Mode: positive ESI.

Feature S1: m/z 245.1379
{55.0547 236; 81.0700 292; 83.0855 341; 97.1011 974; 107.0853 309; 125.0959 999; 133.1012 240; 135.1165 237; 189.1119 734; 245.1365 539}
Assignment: No confident match or formula. RT 6.7 min.

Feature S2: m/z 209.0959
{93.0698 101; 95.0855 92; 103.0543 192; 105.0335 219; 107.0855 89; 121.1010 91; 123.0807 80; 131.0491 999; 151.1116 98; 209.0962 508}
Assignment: The ion is C15H13O+. RT 6.5 min.
Annotated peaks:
  m/z 93.0698 C7H9+
  m/z 103.0543 C8H7+
  m/z 105.0335 C7H5O+
  m/z 131.0491 C9H7O+ (C6H6 lost)
  m/z 209.0962 precursor

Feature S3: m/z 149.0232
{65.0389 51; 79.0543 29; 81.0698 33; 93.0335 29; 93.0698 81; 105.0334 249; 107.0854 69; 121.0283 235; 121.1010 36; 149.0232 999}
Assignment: The ion is C8H5O3+. RT 6.8 min.
Annotated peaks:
  m/z 65.0389 C5H5+ (C3O3 lost)
  m/z 93.0335 C6H5O+ (C2O2 lost)
  m/z 105.0334 C7H5O+ (CO2 lost)
  m/z 121.0283 C7H5O2+ (CO lost)
  m/z 149.0232 precursor

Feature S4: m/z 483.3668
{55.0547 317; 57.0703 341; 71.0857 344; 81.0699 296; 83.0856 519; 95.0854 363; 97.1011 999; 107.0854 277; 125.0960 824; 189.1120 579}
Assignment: Formula only (level 4): C28H50O6, [M+H]+. RT 6.7 min.
Annotated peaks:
  m/z 55.0547 C4H7+
  m/z 57.0703 C4H9+
  m/z 71.0857 C5H11+
  m/z 81.0699 C6H9+
  m/z 83.0856 C6H11+
  m/z 95.0854 C7H11+
  m/z 97.1011 C7H13+
  m/z 107.0854 C8H11+
  m/z 125.0960 C8H13O+
  m/z 189.1120 C9H17O4+

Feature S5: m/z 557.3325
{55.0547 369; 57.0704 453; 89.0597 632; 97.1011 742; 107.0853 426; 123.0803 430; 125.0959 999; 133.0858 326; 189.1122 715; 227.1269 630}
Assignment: The ion is C29H49O10+. RT 6.7 min.
Annotated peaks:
  m/z 55.0547 C4H7+
  m/z 57.0704 C4H9+
  m/z 89.0597 C4H9O2+
  m/z 97.1011 C7H13+
  m/z 107.0853 C8H11+
  m/z 123.0803 C8H11O+
  m/z 125.0959 C8H13O+
  m/z 133.0858 C6H13O3+
  m/z 189.1122 C9H17O4+
  m/z 227.1269 C12H19O4+

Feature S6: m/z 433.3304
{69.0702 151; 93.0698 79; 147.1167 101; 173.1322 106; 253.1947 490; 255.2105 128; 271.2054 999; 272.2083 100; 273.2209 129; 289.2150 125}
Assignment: The ion is C27H45O4+. RT 6.8 min.
Annotated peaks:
  m/z 69.0702 C5H9+
  m/z 93.0698 C7H9+
  m/z 147.1167 C11H15+
  m/z 173.1322 C13H17+
  m/z 255.2105 C19H27+
  m/z 271.2054 C19H27O+
  m/z 273.2209 C19H29O+

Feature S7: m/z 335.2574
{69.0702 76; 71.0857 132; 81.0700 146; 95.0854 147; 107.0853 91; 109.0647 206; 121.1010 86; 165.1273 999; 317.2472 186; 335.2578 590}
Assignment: Likely formula C21H34O3 ([M+H]+, ion C21H35O3+). RT 6.7 min.
Annotated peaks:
  m/z 69.0702 C5H9+
  m/z 71.0857 C5H11+
  m/z 81.0700 C6H9+
  m/z 95.0854 C7H11+
  m/z 107.0853 C8H11+
  m/z 109.0647 C7H9O+
  m/z 121.1010 C9H13+
  m/z 165.1273 C11H17O+
  m/z 317.2472 C21H33O2+ (H2O lost)
  m/z 335.2578 precursor

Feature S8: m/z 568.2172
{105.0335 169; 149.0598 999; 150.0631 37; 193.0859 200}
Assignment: Likely formula C30H30O10 ([M+NH4]+, ion C30H34NO10+). RT 6.5 min.
Possible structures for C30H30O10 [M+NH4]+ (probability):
  O=C(OCCOCCOC(=O)c1ccccc1C(=O)OCCOCCOC(=O)c1ccccc1)c1ccccc1 (in silico): 19%
  something else: 81%
Annotated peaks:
  m/z 105.0335 C7H5O+
  m/z 149.0598 C9H9O2+
  m/z 193.0859 C11H13O3+

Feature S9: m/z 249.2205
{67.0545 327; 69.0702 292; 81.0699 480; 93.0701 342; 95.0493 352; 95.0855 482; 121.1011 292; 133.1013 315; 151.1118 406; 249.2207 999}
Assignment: The ion is C17H29O+. RT 6.6 min.
Annotated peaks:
  m/z 67.0545 C5H7+
  m/z 69.0702 C5H9+
  m/z 81.0699 C6H9+
  m/z 93.0701 C7H9+
  m/z 95.0493 C6H7O+
  m/z 95.0855 C7H11+
  m/z 121.1011 C9H13+
  m/z 133.1013 C10H13+
  m/z 151.1118 C10H15O+ (C7H14 lost)
  m/z 249.2207 precursor

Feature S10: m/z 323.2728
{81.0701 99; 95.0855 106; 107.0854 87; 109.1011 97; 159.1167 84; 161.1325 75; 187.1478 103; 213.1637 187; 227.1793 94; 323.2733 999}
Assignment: The ion is C24H35+. Possibly formed in the source. RT 6.7 min.
Annotated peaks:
  m/z 81.0701 C6H9+
  m/z 95.0855 C7H11+
  m/z 107.0854 C8H11+
  m/z 109.1011 C8H13+
  m/z 159.1167 C12H15+
  m/z 161.1325 C12H17+
  m/z 187.1478 C14H19+
  m/z 213.1637 C16H21+
  m/z 227.1793 C17H23+ (C7H12 lost)
  m/z 323.2733 precursor

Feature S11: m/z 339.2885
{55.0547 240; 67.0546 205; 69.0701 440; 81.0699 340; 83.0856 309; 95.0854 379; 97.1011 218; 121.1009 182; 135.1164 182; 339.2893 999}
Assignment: The ion is C21H39O3+. Class: Glycerolipids. RT 6.6 min.
Annotated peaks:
  m/z 55.0547 C4H7+
  m/z 67.0546 C5H7+
  m/z 69.0701 C5H9+
  m/z 81.0699 C6H9+
  m/z 83.0856 C6H11+
  m/z 95.0854 C7H11+
  m/z 97.1011 C7H13+
  m/z 121.1009 C9H13+
  m/z 135.1164 C10H15+
  m/z 339.2893 precursor

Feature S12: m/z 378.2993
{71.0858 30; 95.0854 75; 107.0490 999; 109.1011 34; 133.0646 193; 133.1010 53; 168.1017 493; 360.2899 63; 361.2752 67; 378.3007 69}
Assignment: The ion is C23H40NO3+. Class: Benzene and substituted derivatives. RT 6.6 min.
Annotated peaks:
  m/z 95.0854 C7H11+
  m/z 107.0490 C7H7O+
  m/z 133.0646 C9H9O+
  m/z 133.1010 C10H13+
  m/z 168.1017 C9H14NO2+
  m/z 360.2899 C23H38NO2+ (H2O lost)
  m/z 378.3007 precursor

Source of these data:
Sample origin: Homo sapiens
Mass spectrometer: Q Exactive
Material: stool
Extract: ethanol-water (9:1)
Time: visit 2
Method: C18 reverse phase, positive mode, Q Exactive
Treatment: sleep restriction/sleep loss
Project: ONR Primary - Stool
